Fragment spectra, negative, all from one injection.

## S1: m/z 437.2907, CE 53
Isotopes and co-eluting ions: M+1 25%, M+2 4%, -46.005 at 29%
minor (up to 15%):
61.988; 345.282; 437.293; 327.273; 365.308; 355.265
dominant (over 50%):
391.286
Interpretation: Ion formula C25H41O6-; adduct and structure open. Likely class: Steroids and steroid derivatives. (p = 1.00). Observed at 1.3 min.
Peak formulas, by exact mass: 391.286 C24H39O4-; 437.293 C25H41O6- precursor

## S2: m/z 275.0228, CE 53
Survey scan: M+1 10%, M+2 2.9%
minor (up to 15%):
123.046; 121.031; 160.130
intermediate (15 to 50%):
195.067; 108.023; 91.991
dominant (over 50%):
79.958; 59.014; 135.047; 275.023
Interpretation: [M-H]- of C10H12O7S: Dihydro-ferulic acid sulfate, COc1cc(CCC(=O)O)ccc1OS(=O)(=O)O, or an isomer much like it. (p = 0.92). Observed at 3.3 min.
Possible structures for C10H12O7S [M-H]- (probability): Dihydro-ferulic acid sulfate, COc1cc(CCC(=O)O)ccc1OS(=O)(=O)O 21%; COc1ccc(CCC(=O)O)cc1OS(=O)(=O)O 10%; something else 69%
Peak formulas, by exact mass: 59.014 C2H3O2-; 123.046 C7H7O2-; 195.067 C10H11O4-; 275.023 C10H11O7S- precursor

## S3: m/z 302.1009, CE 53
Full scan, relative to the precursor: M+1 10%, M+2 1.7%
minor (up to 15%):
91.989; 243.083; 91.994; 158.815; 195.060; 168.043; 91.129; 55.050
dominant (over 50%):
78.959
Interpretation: Ion C9H21NO8P-, likely [M+CH3COO]- of C7H18NO6P; structure open. Another ion of the same compound would help confirm this. (p = 0.93). Observed at 13.4 min.
Peak formulas, by exact mass: 78.959 O3P-; 168.043 C4H11NO4P-

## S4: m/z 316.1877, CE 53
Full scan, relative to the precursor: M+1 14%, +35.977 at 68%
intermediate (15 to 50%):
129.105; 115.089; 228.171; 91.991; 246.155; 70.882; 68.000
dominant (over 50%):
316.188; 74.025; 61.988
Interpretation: Ion formula C14H26N3O5-; adduct and structure open. (p = 0.97). Observed at 9.4 min.
Peak formulas, by exact mass: 74.025 C2H4NO2-; 228.171 C11H22N3O2-; 316.188 C14H26N3O5- precursor

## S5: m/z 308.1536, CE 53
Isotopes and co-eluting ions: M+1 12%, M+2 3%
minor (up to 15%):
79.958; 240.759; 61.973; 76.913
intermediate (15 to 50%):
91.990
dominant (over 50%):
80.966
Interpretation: Ion C13H26NO5S-, likely [M-H]- of C13H27NO5S; structure open. (p = 0.97). Observed at 3.4 min.
Peak formulas, by exact mass: 80.966 HO3S-

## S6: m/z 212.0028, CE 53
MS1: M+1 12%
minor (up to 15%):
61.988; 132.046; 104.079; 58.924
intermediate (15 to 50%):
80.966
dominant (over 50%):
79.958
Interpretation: Ion formula C8H6NO4S-; adduct and structure open. Likely class: Organic sulfuric acids and derivatives. (p = 1.00). Observed at 4.1 min.
Peak formulas, by exact mass: 80.966 HO3S-; 132.046 C8H6NO-

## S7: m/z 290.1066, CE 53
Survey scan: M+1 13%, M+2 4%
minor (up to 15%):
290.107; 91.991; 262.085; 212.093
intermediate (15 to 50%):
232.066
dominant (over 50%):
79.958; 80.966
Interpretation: Ion formula C12H20NO5S-; adduct and structure open. (p = 0.91). Observed at 2.7 min.
Peak formulas, by exact mass: 80.966 HO3S-; 290.107 C12H20NO5S- precursor

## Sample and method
MS platform: Thermo Q Exactive Orbitrap
Run type: pooled QC
This injection: treatment group: Quality Control; chromatography: HILIC; Merck SeQuant ZIC-HILIC (150 x 2.1 mm, 5 µm); material: Duodenum; sample source: Quality Control
Project: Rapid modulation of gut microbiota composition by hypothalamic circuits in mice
